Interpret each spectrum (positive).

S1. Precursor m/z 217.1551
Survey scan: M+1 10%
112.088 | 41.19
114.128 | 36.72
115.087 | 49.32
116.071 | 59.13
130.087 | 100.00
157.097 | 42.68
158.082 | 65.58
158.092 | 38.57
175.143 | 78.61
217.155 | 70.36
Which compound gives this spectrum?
Ion C10H21N2O3+, likely [M+H]+ of C10H20N2O3; structure open. Likely class: Carboxylic acids and derivatives. Estimated probability 0.91. Elutes at 47 s. Energy setting: 15.
Assigned peaks: 114.128: C7H16N+; 115.087: C5H11N2O+; 116.071: C5H10NO2+; 130.087: C6H12NO2+ (loss of C4H9NO); 157.097: C7H13N2O2+ (loss of C3H8O); 158.082: C7H12NO3+ (loss of C3H9N); 175.143: C8H19N2O2+ (loss of C2H2O); 217.155: C10H21N2O3+ (precursor)
Candidates for C10H20N2O3 [M+H]+, with the chance of each: CC(=O)NC(CCCNC(C)C)C(=O)O (in silico) (0.21); something else (0.79)

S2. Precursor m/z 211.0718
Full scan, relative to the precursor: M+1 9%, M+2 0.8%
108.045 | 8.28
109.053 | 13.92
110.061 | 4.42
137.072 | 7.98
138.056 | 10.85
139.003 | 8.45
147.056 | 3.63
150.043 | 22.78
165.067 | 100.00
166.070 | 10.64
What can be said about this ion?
Ion C9H11N2O4+, likely [M+H]+ of C9H10N2O4; structure open. Likely class: Carboxylic acids and derivatives. Estimated probability 0.77. Elutes at 52 s. Energy setting: 15.
Assigned peaks: 108.045: C6H6NO+; 110.061: C6H8NO+; 137.072: C7H9N2O+ (loss of C2H2O3); 138.056: C7H8NO2+ (loss of C2H3NO2); 165.067: C8H9N2O2+ (loss of CH2O2)
Candidates for C9H10N2O4 [M+H]+, with the chance of each: 2-[(1-methyl-6-oxopyridine-3-carbonyl)amino]acetic acid, Cn1cc(C(=O)NCC(=O)O)ccc1=O (0.13); something else (0.87)

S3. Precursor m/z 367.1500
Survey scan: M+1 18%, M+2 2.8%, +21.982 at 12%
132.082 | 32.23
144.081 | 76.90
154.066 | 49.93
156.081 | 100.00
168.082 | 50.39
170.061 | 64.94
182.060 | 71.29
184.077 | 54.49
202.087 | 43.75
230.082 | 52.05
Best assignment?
Formula C17H22N2O7 ([M+H]+), rings plus double bonds: 8. No structure assigned. Elutes at 55 s. Energy setting: 15.
Assigned peaks: 132.082: C9H10N+; 144.081: C10H10N+; 154.066: C11H8N+; 156.081: C11H10N+; 168.082: C12H10N+; 170.061: C11H8NO+; 182.060: C12H8NO+; 184.077: C12H10NO+; 202.087: C12H12NO2+; 230.082: C13H12NO3+

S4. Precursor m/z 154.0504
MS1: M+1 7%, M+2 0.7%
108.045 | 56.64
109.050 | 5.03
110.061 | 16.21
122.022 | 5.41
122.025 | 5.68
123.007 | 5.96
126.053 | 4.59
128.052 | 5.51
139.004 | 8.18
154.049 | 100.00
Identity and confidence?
Ion formula C7H8NO3+; adduct and structure open. Estimated probability 0.98. Elutes at 88 s. Energy setting: 15.
Assigned peaks: 108.045: C6H6NO+ (loss of CH2O2); 110.061: C6H8NO+ (loss of CO2); 154.049: C7H8NO3+ (precursor)

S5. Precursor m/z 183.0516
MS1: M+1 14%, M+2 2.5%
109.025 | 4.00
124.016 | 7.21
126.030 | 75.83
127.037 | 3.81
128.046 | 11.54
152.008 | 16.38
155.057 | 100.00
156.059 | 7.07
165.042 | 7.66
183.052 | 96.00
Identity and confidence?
Ion C6H7N4O3+, likely [M+H]+ of C6H6N4O3; structure open. Likely class: Imidazopyrimidines. Estimated probability 0.98. Elutes at 99 s. Energy setting: 15.
Assigned peaks: 126.030: C4H4N3O2+ (loss of C2H3NO); 128.046: C4H6N3O2+ (loss of C2HNO); 155.057: C5H7N4O2+ (loss of CO); 165.042: C6H5N4O2+ (loss of H2O); 183.052: C6H7N4O3+ (precursor)
Candidates for C6H6N4O3 [M+H]+, with the chance of each: 1-methyluric acid, Cn1c(=O)[nH]c2[nH]c(=O)[nH]c2c1=O (0.36); 3-methyl-4,9-dihydropurine-2,6,8-trione, CN1C(=O)NC(=O)C2=NC(=O)NC21 (0.28); CN1C(=O)NC(=N)C(=NC=O)C1=O (0.17); 2-methoxy-7,9-dihydro-1H-purine-6,8-dione, COc1nc2[nH]c(=O)[nH]c2c(=O)[nH]1 (0.08); something else (0.11)

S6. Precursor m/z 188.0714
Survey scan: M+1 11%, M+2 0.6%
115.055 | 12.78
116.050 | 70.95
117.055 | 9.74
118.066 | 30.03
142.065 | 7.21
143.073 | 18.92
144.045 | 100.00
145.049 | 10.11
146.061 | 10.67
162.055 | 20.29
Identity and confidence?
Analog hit: Methyl indole-3-carboxylate | COC(=O)c1c[nH]c2ccccc12 | [M+H]+ | delta +12.0000 | +C. Ion C11H10NO2+, neutral C11H9NO2. The formula is firmer than the structure. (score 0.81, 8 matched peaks). Elutes at 120 s. Energy setting: 15.
Assigned peaks: 116.050: C8H6N+ (loss of C3H4O2); 118.066: C8H8N+ (loss of C3H2O2); 144.045: C9H6NO+ (loss of C2H4O); 146.061: C9H8NO+ (loss of C2H2O); 162.055: C9H8NO2+ (loss of C2H2)

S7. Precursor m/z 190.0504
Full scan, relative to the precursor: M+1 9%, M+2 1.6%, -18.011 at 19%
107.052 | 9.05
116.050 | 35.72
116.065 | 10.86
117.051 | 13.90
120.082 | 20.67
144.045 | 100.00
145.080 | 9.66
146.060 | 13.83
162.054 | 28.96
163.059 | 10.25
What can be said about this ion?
Ion formula C10H8NO3+; adduct and structure open. Estimated probability 0.96. Elutes at 126 s. Energy setting: 15.
Assigned peaks: 116.050: C8H6N+ (loss of C2H2O3); 144.045: C9H6NO+ (loss of CH2O2); 146.060: C9H8NO+ (loss of CO2); 162.054: C9H8NO2+ (loss of CO)
Candidates for C10H7NO3 [M+H]+, with the chance of each: Kynurenic acid, O=C(O)c1cc(=O)c2ccccc2[nH]1 (0.10); 8-hydroxy-2-quinolinecarboxylic acid, O=C(O)c1ccc2cccc(O)c2n1 (0.03); something else (0.87)

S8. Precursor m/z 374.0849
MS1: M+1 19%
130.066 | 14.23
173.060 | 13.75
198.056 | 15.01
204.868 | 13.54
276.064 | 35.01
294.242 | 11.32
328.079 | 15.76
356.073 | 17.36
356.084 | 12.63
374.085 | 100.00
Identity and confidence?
Level 4: C19H14ClF2N3O | [M+H]+. Elutes at 159 s. Energy setting: 15.
Assigned peaks: 276.064: C18H8F2N+ (loss of CH7ClN2O); 356.073: C19H13ClF2N3+ (loss of H2O); 374.085: C19H15ClF2N3O+ (precursor)

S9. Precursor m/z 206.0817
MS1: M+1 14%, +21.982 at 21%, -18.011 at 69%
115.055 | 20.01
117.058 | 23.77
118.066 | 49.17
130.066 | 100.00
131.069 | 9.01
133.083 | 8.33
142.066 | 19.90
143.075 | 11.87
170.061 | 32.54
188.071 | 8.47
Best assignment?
Tentative: Indolelactic acid (C11H11NO3, [M+H]+), O=C(O)C(O)Cc1c[nH]c2ccccc12, or a close isomer. Belongs to Organoheterocyclic compounds > Indoles and derivatives. Elutes at 198 s. Energy setting: 15.
Assigned peaks: 115.055: C9H7+ (loss of C2H5NO3); 118.066: C8H8N+ (loss of C3H4O3); 130.066: C9H8N+ (loss of C2H4O3); 142.066: C10H8N+ (loss of CH2O2 + H2O); 170.061: C11H8NO+ (loss of 2 H2O); 188.071: C11H10NO2+ (loss of H2O)

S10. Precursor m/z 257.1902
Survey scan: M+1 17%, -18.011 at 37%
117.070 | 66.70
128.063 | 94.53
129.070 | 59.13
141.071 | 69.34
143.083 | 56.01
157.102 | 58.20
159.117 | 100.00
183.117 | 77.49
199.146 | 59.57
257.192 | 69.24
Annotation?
Ion formula C18H25O+; adduct and structure open. Estimated probability 1.00. Elutes at 256 s. Energy setting: 15.
Assigned peaks: 117.070: C9H9+; 129.070: C10H9+; 141.071: C11H9+; 157.102: C12H13+; 159.117: C12H15+ (loss of C6H10O); 183.117: C14H15+ (loss of C4H10O); 257.192: C18H25O+ (precursor)

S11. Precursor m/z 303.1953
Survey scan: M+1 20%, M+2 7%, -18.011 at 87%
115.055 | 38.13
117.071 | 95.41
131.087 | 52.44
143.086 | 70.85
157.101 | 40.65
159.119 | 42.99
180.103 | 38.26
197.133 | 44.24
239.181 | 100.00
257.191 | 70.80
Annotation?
Ion formula C19H27O3+; adduct and structure open. Estimated probability 1.00. Elutes at 256 s. Energy setting: 15.
Assigned peaks: 115.055: C9H7+; 117.071: C9H9+; 131.087: C10H11+; 143.086: C11H11+; 157.101: C12H13+; 197.133: C15H17+; 239.181: C18H23+ (loss of CH2O2 + H2O); 257.191: C18H25O+ (loss of CH2O2)

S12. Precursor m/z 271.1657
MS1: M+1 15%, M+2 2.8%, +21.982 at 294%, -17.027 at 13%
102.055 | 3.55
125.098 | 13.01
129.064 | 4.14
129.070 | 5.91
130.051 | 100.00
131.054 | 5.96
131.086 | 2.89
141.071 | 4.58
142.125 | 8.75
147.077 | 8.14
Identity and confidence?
Ion C13H23N2O4+, likely [M+H]+ of C13H22N2O4; structure open. Likely class: Carboxylic acids and derivatives. Estimated probability 0.92. Elutes at 258 s. Energy setting: 15.
Assigned peaks: 129.070: C10H9+; 130.051: C5H8NO3+; 141.071: C11H9+; 147.077: C5H11N2O3+

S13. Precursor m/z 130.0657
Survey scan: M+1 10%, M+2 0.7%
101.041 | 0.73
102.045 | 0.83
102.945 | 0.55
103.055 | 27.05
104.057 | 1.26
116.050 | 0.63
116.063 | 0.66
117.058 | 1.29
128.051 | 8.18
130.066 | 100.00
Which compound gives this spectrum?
Ion formula C9H8N+; adduct and structure open. Estimated probability 0.98. Elutes at 261 s. Energy setting: 15.
Assigned peaks: 103.055: C8H7+ (loss of HCN); 130.066: C9H8N+ (precursor)

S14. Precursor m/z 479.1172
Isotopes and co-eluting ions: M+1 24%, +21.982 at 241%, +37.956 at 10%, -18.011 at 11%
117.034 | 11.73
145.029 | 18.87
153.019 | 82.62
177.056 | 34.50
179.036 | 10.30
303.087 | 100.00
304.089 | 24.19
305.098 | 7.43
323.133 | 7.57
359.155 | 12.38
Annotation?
Ion formula C22H23O12+; adduct and structure open. Likely class: Flavonoids. Estimated probability 1.00. Elutes at 281 s. Energy setting: 15.
Assigned peaks: 117.034: C8H5O+; 145.029: C9H5O2+; 153.019: C7H5O4+; 179.036: C9H7O4+; 303.087: C16H15O6+

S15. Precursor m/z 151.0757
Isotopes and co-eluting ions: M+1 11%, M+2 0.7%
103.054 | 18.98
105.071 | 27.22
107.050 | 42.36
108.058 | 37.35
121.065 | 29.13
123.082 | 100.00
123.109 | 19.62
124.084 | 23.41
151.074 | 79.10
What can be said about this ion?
Ion formula C9H11O2+; adduct and structure open. Estimated probability 0.98. Elutes at 321 s. Energy setting: 15.
Assigned peaks: 103.054: C8H7+ (loss of CH4O2); 105.071: C8H9+ (loss of CH2O2); 107.050: C7H7O+ (loss of C2H4O); 121.065: C8H9O+ (loss of CH2O); 123.082: C8H11O+ (loss of CO); 151.074: C9H11O2+ (precursor)

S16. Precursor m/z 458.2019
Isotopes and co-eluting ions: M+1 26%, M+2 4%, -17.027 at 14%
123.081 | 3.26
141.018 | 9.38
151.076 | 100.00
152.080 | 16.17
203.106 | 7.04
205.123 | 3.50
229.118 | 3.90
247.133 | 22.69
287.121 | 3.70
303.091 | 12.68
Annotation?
Ion C21H32NO10+, likely [M+NH4]+ of C21H28O10; structure open. Likely class: Organooxygen compounds. Estimated probability 0.94. Elutes at 322 s. Energy setting: 15.
Assigned peaks: 141.018: C6H5O4+; 151.076: C9H11O2+; 203.106: C13H15O2+; 247.133: C15H19O3+
Candidates for C21H28O10 [M+NH4]+, with the chance of each: gamma-CEHC glucuronide, Cc1c(OC2OC(C(=O)O)C(O)C(O)C2O)cc2c(c1C)OC(C)(CCC(=O)O)CC2 (0.45); something else (0.55)

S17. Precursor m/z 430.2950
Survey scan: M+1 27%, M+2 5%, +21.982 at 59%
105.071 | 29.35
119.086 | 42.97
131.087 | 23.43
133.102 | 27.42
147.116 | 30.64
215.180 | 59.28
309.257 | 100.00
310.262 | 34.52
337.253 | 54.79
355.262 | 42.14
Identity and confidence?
Ion formula C26H40NO4+; adduct and structure open. Likely class: Steroids and steroid derivatives. Estimated probability 0.98. Elutes at 403 s. Energy setting: 15.
Assigned peaks: 105.071: C8H9+; 119.086: C9H11+; 133.102: C10H13+; 147.116: C11H15+; 215.180: C16H23+; 309.257: C23H33+; 337.253: C24H33O+ (loss of C2H7NO3); 355.262: C24H35O2+ (loss of C2H5NO2)

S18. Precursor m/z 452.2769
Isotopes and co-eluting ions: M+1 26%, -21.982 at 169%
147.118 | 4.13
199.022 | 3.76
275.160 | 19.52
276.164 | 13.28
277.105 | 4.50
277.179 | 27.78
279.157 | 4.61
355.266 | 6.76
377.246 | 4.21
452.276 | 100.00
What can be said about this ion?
Ion formula C26H39NNaO4+; adduct and structure open. This ion alone may not settle the call. Estimated probability 0.96. Elutes at 404 s. Energy setting: 15.
Assigned peaks: 147.118: C11H15+; 275.160: C15H24NaO3+; 355.266: C24H35O2+ (loss of C2H4NNaO2); 377.246: C24H34NaO2+ (loss of C2H5NO2); 452.276: C26H39NNaO4+ (precursor)

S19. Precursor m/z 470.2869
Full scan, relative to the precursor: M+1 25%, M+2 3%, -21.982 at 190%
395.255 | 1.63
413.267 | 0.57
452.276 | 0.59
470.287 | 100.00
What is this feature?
Ion C26H41NNaO5+, likely [M+Na]+ of C26H41NO5; structure open. Likely class: Steroids and steroid derivatives. Estimated probability 0.98. Elutes at 436 s. Energy setting: 15.
Assigned peaks: 395.255: C24H36NaO3+ (loss of C2H5NO2); 452.276: C26H39NNaO4+ (loss of H2O); 470.287: C26H41NNaO5+ (precursor)
Candidates for C26H41NO5 [M+Na]+, with the chance of each: CC(CCC(=O)NCC(=O)O)C1CCC2C3CCC4CC(=O)CCC4(C)C3CC(O)C12C (in silico) (0.14); something else (0.86)

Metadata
Acquired on: Waters SYNAPT G2-S
